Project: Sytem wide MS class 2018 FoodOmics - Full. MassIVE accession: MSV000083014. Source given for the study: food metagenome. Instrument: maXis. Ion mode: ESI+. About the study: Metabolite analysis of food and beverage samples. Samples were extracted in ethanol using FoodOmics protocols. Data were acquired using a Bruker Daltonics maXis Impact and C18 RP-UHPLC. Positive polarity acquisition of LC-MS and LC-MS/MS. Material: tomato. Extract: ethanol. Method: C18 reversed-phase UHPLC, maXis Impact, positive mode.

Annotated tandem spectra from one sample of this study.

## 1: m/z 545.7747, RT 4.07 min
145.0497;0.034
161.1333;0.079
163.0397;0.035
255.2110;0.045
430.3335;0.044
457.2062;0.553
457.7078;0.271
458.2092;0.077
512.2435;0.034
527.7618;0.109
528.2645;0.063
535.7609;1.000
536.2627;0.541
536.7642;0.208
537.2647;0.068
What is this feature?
No confident match or formula.

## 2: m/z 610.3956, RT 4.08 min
161.1334;0.046 C12H17+
255.2112;0.223 C19H27+
256.2148;0.048
273.2218;0.038
435.2747;0.129 C25H39O6+
436.2777;0.032
545.3473;0.049 C32H49O7+ (loss of CH7NO2)
592.3847;1.000 C33H54NO8+ (loss of H2O)
593.3878;0.398
594.3912;0.074
610.3952;0.299 precursor
What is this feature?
Ion C33H56NO9+, likely [M+H]+ of C33H55NO9; structure open. Class: Steroids and steroid derivatives.
Ranked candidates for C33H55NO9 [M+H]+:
CC1C2C(CC3C4CCC5CC(OC6OC(CO)C(O)C(O)C6O)CCC5(C)C4CCC32C)OC12NCC(CO)CC2O (in silico) (0.18)
not listed (0.82)

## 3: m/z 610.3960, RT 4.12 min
145.0507;0.035
161.1335;0.045 C12H17+
255.2113;0.224 C19H27+
256.2132;0.041
273.2213;0.044 C19H29O+
303.0500;0.085 C15H11O7+
432.3459;0.153
433.3515;0.045
435.2748;0.149 C25H39O6+
436.2785;0.036
545.3477;0.040 C32H49O7+ (loss of CH7NO2)
574.3766;0.040
576.3842;0.067
592.3858;1.000 C33H54NO8+ (loss of H2O)
593.3882;0.369
594.3953;0.175
608.3769;0.047
610.3957;0.319 precursor
Annotation?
Ion C33H56NO9+, likely [M+H]+ of C33H55NO9; structure open. Class: Steroids and steroid derivatives.
Ranked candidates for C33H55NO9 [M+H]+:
CC1C2C(CC3C4CCC5CC(OC6OC(CO)C(O)C(O)C6O)CCC5(C)C4CCC32C)OC12NCC(CO)CC2O (in silico) (0.18)
not listed (0.82)

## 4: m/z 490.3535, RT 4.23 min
121.0673;0.064
161.0970;0.094 C11H13O+
161.1320;0.159
163.0386;0.076
177.0548;0.060 C10H9O3+
178.1199;0.085
255.2089;0.207
273.2226;0.545 C19H29O+
274.2239;0.155
383.2953;0.280 C26H39O2+
384.2981;0.113
412.3217;0.404 C27H42NO2+ (loss of C2H6O3)
413.3252;0.101
430.3317;1.000 C27H44NO3+ (loss of C2H4O2)
431.3338;0.282
472.3434;0.196 C29H46NO4+ (loss of H2O)
473.3446;0.093
490.3553;0.454 precursor
What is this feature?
Ion C29H48NO5+, likely [M+H]+ of C29H47NO5; structure open. Class: Steroids and steroid derivatives.
Ranked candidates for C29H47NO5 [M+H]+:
CC(=O)OC1CC(CO)CNC12OC1CC3C4CCC5CC(O)CCC5(C)C4CCC3(C)C1C2C (in silico) (0.15)
CC(=O)OC1CCC2(C)C(CCC3C2CCC2(C)C3CC3OC4(NCC(CO)CC4O)C(C)C32)C1 (in silico) (0.03)
not listed (0.82)

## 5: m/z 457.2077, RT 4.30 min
85.0307;0.036
107.0523;0.031
107.0868;0.128 C8H11+
121.1024;0.090 C9H13+
122.0738;0.045
127.0398;0.062 C6H7O3+
133.1024;1.000 C10H13+
134.1061;0.097
135.0812;0.145 C9H11O+
137.0965;0.916 C9H13O+
138.1001;0.089
145.0525;0.050
147.1146;0.033
149.1338;0.247 C11H17+
163.1501;0.038
173.1344;0.080 C13H17+
191.1438;0.390 C13H19O+
192.1471;0.062
Best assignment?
The ion is C22H33O10+. Class: Fatty Acyls.

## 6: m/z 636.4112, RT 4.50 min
149.0966;0.101 C10H13O+
161.1331;0.050 C12H17+
163.1126;0.046 C11H15O+
255.2107;0.287 C19H27+
256.2151;0.062
273.2216;0.049 C19H29O+
435.2750;0.256 C25H39O6+
436.2770;0.061
547.3634;0.171 C32H51O7+ (loss of C3H7NO2)
548.3660;0.064
558.3817;0.053 C33H52NO6+ (loss of C2H6O3)
576.3900;1.000 C33H54NO7+ (loss of C2H4O2)
577.3937;0.386
578.3950;0.075
618.4005;0.082 C35H56NO8+ (loss of H2O)
619.4026;0.040
636.4108;0.487 precursor
Annotation?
Ion C35H58NO9+, likely [M+H]+ of C35H57NO9; structure open. Class: Steroids and steroid derivatives.
Ranked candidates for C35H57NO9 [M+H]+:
CC(=O)OC1CC(C)CNC12OC1CC3C4CCC5CC(OC6OC(CO)C(O)C(O)C6O)CCC5(C)C4CCC3(C)C1C2C (in silico) (0.19)
not listed (0.81)

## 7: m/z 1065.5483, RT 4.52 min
85.0302;0.093
127.0399;0.140 C6H7O3+
145.0504;0.520 C6H9O4+
163.0605;0.632 C6H11O5+
167.1071;0.102 C10H15O2+
255.2111;0.705 C19H27+
256.2148;0.154
273.2219;1.000 C19H29O+
274.2251;0.223
325.1130;0.243 C12H21O10+
399.3252;0.172
417.3368;0.693 C27H45O3+
418.3404;0.192
435.2742;0.248 C25H39O6+
579.3893;0.241
903.4938;0.263
904.4995;0.149
1065.5476;0.628 precursor
What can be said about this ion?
The ion is C51H85O23+. Class: Steroids and steroid derivatives.

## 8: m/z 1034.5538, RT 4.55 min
127.0383;0.015
133.0505;0.020 C5H9O4+
145.0502;0.035 C6H9O4+
163.0603;0.031 C6H11O5+
255.2125;0.069 C19H27+
259.0800;0.021
273.2215;0.089 C19H29O+
398.3434;0.022 C27H44NO+
416.3527;0.055 C27H46NO2+
417.3443;0.042
435.2789;0.027
578.4070;0.025 C33H56NO7+
579.3972;0.015 C36H53NO5+•
741.4449;0.015 C39H65O13+
873.4902;0.025 C44H73O17+
874.4865;0.015 C43H72NO17+
1032.5293;0.023
1034.5531;1.000 precursor
Best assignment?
The ion is C50H84NO21+.

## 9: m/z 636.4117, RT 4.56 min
131.0862;0.034
149.0959;0.123 C10H13O+
161.1338;0.066 C12H17+
163.1116;0.047 C11H15O+
255.2111;0.310 C19H27+
256.2151;0.075
273.2205;0.055
435.2755;0.245 C25H39O6+
436.2781;0.080
547.3613;0.156
548.3671;0.056
558.3798;0.045 C33H52NO6+ (loss of C2H6O3)
576.3900;1.000 C33H54NO7+ (loss of C2H4O2)
577.3929;0.359
578.3976;0.063
618.3997;0.083 C35H56NO8+ (loss of H2O)
619.4034;0.048
636.4099;0.477 precursor
Best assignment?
Ion C35H58NO9+, likely [M+H]+ of C35H57NO9; structure open. Class: Steroids and steroid derivatives.
Ranked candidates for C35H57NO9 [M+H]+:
CC(=O)OC1CC(C)CNC12OC1CC3C4CCC5CC(OC6OC(CO)C(O)C(O)C6O)CCC5(C)C4CCC3(C)C1C2C (in silico) (0.19)
not listed (0.81)

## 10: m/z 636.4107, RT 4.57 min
131.0875;0.045
149.0970;0.162 C10H13O+
161.1306;0.067
163.1162;0.059
255.2110;0.455 C19H27+
256.2137;0.088
273.2239;0.072 C19H29O+
435.2734;0.279
436.2800;0.083
547.3643;0.161 C32H51O7+ (loss of C3H7NO2)
548.3690;0.066
558.3762;0.056
576.3898;1.000 C33H54NO7+ (loss of C2H4O2)
577.3934;0.422
578.3956;0.078
618.3993;0.112
619.4030;0.047
636.4109;0.428 precursor
Which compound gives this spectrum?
Ion C35H58NO9+, likely [M+H]+ of C35H57NO9; structure open. Class: Steroids and steroid derivatives.
Ranked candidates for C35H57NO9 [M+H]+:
CC(=O)OC1CC(C)CNC12OC1CC3C4CCC5CC(OC6OC(CO)C(O)C(O)C6O)CCC5(C)C4CCC3(C)C1C2C (in silico) (0.19)
not listed (0.81)

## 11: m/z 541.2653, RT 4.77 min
121.1021;0.223 C9H13+
123.1192;0.107
137.0968;0.293 C9H13O+
139.1128;0.123 C9H15O+
147.1127;0.108
149.0958;0.123
153.0921;0.366 C9H13O2+
163.1130;0.130 C11H15O+
167.1074;0.167 C10H15O2+
173.1333;0.167 C13H17+
187.1494;0.111 C14H19+
191.1433;0.258 C13H19O+
201.1257;0.223
257.1929;0.386 C18H25O+
275.2018;1.000 C18H27O2+
276.2042;0.198
293.2102;0.860
294.2154;0.126
Best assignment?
The ion is C27H41O11+.

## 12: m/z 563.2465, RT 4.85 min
275.1974;0.019
315.1953;0.089
316.2007;0.027
343.1884;0.024 C19H28NaO4+
366.1654;0.040
410.1615;0.023
459.2315;0.043
460.2447;0.018
477.2453;0.124
478.2466;0.069
493.2102;0.027 C25H33O10+ (loss of C2H7NaO)
502.2451;0.022
511.2223;0.019
519.2572;0.509 C26H40NaO9+ (loss of CO2)
520.2599;0.268
521.2652;0.030
545.2371;0.037 C27H38NaO10+ (loss of H2O)
563.2466;1.000 precursor
What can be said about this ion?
Ion C27H40NaO11+, likely [M+Na]+ of C27H40O11; structure open.

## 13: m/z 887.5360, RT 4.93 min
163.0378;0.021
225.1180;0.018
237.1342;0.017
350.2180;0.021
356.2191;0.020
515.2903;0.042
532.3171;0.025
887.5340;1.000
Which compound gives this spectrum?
No annotation.

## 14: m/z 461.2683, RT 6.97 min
81.0720;0.094
93.0726;0.048
95.0865;0.068 C7H11+
98.9862;0.069
107.0885;0.063
109.1020;0.051 C8H13+
121.1015;0.074 C9H13+
122.1037;0.047
127.0161;0.115 C2H8O4P+
133.1020;0.055 C10H13+
135.1176;0.065 C10H15+
145.1011;0.052 C11H13+
149.1349;0.059
155.0120;0.042 C3H8O5P+
201.0551;0.054 C12H9O3+
261.2300;0.045
335.2582;1.000 C21H35O3+
336.2624;0.212
Best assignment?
Ion C23H42O7P+, likely [M+H]+ of C23H41O7P; structure open. Class: Glycerophospholipids.
Ranked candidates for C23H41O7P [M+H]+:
CCC=CCC=CCC=CCCCCCCCC(=O)OCC(O)COP(=O)(O)OCC (0.44)
CCC=CCC=CCC=CCCCCCCCC(=O)OC(CO)COP(=O)(O)OCC (in silico) (0.04)
not listed (0.52)

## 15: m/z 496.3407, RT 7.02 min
104.1084;0.231 C5H14NO+
105.1123;0.032
125.0004;0.118 C2H6O4P+
184.0734;1.000 C5H15NO4P+
185.0781;0.067
218.9987;0.040
258.1098;0.034
313.2708;0.071
317.1787;0.038
478.3338;0.040 C24H49NO6P+ (loss of H2O)
496.3385;0.117 precursor
What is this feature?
Level 3: LPC 16:0 | C24H50NO7P | [M+H]+.

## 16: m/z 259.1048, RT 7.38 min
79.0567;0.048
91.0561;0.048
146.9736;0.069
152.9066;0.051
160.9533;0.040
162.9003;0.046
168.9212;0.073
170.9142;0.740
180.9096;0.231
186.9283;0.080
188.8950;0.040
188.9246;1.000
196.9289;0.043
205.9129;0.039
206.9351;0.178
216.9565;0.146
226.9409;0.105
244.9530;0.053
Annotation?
No confident match or formula.

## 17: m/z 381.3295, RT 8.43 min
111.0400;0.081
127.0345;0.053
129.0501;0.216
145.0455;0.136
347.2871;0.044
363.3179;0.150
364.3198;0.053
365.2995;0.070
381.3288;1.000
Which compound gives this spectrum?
Unassigned.

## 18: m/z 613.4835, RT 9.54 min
109.1021;0.081 C8H13+
121.1027;0.100 C9H13+
133.1018;0.096 C10H13+
135.1189;0.080
147.1183;0.102 C11H15+
149.1328;0.091 C11H17+
161.1339;0.122 C12H17+
173.1317;0.099
259.2069;0.134 C18H27O+
261.2240;0.189 C18H29O+
333.2419;0.106
335.2585;0.471 C21H35O3+
336.2636;0.087
337.2720;0.133
539.4454;0.076
595.4694;0.169
596.4764;0.084
613.4828;1.000 precursor
What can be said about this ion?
Ion C39H65O5+, likely [M+H]+ of C39H64O5; structure open. Class: Glycerolipids.

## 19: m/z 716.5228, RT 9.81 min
95.0864;0.059 C7H11+
109.1031;0.050
239.2391;0.049 C16H31O+
262.2527;0.132
263.2393;0.058 C18H31O+
282.2836;0.038
306.2763;0.059
337.2766;0.041 C21H37O3+
573.4907;0.043 C37H65O4+
575.5054;1.000 C37H67O4+
576.5069;0.538
577.5118;0.138
597.4899;0.046 C32H70O7P+
619.4664;0.044
712.9692;0.038
713.4728;0.128
713.9801;0.053
714.4742;0.042
Annotation?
PE 34:2, C39H74NO8P, [M+H]+; phosphatidylethanolamine by its class-specific fragments.

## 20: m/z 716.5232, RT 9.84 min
95.0872;0.042
239.2385;0.067 C16H31O+
262.2530;0.198 C18H32N+
263.2410;0.062
280.2651;0.036
306.2802;0.050 C20H36NO+
534.4886;0.031
575.5040;1.000 C37H67O4+
576.5077;0.370
577.5136;0.078
713.4767;0.040
713.9717;0.034
What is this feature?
Lipid: PE 34:2 (C39H74NO8P, [M+H]+).

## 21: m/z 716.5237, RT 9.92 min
239.2388;0.043 C16H31O+
245.2266;0.043 C18H29+
250.2519;0.085
262.2535;1.000 C18H32N+
263.2566;0.198
272.2591;0.041 C16H34NO2+
280.2641;0.140 C18H34NO+
306.2798;0.040 C20H36NO+
504.4776;0.068 C33H62NO2+
516.4767;0.205
517.4803;0.069
518.4897;0.071
534.4883;0.157 C34H64NO3+
535.4924;0.053
575.5034;0.706 C37H67O4+
576.5068;0.311
577.5112;0.078
696.5391;0.059
Best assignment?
Lipid: PE 34:2 (C39H74NO8P, [M+H]+).

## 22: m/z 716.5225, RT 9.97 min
95.0854;0.033
109.1026;0.033
239.2368;0.052 C16H31O+
245.2286;0.031
250.2542;0.031
262.2534;0.361 C18H32N+
263.2554;0.080
280.2635;0.063 C18H34NO+
306.2792;0.054 C20H36NO+
313.2761;0.030
337.2758;0.049 C21H37O3+
516.4789;0.095 C34H62NO2+
517.4813;0.034
534.4899;0.033
575.5034;1.000 C37H67O4+
576.5063;0.497
577.5122;0.087
Best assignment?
Level 3: PE 34:2 | C39H74NO8P | [M+H]+.

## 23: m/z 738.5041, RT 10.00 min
120.9665;0.392
164.0080;0.883
263.2412;0.101
306.2795;0.192 C20H36NO+
337.2759;0.086 C21H37O3+
439.2250;0.087 C23H36O6P+
575.5049;0.754 C37H67O4+
576.5051;0.356
577.5118;0.073
597.4856;1.000
598.4920;0.441
599.4954;0.106
601.5096;0.110
695.4612;0.395
696.4712;0.241
735.5279;0.062
736.5317;0.837
738.5028;0.980 precursor
Best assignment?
phosphatidylethanolamine; PE 36:5; C41H72NO8P; [M+H]+. Sum composition; the individual chains are not resolved.

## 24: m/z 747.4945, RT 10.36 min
148.9988;1.000 C2H7NaO4P+
200.9479;0.063
263.2364;0.080
325.0768;0.069
467.2498;0.184
468.2538;0.049
599.5052;0.297
600.5031;0.165
621.4833;0.576
622.4903;0.218
623.4862;0.073
639.4967;0.051 C39H68NaO5+
709.3834;0.057
744.4633;0.138
745.4783;0.077
747.4916;0.740 precursor
What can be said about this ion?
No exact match. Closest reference: PG 36:4 ([M+Na]+ 793.4990), shifted by -46.0055 (-CH2O2). Likely C41H73O8P, observed as [M+Na]+. The link is tentative.
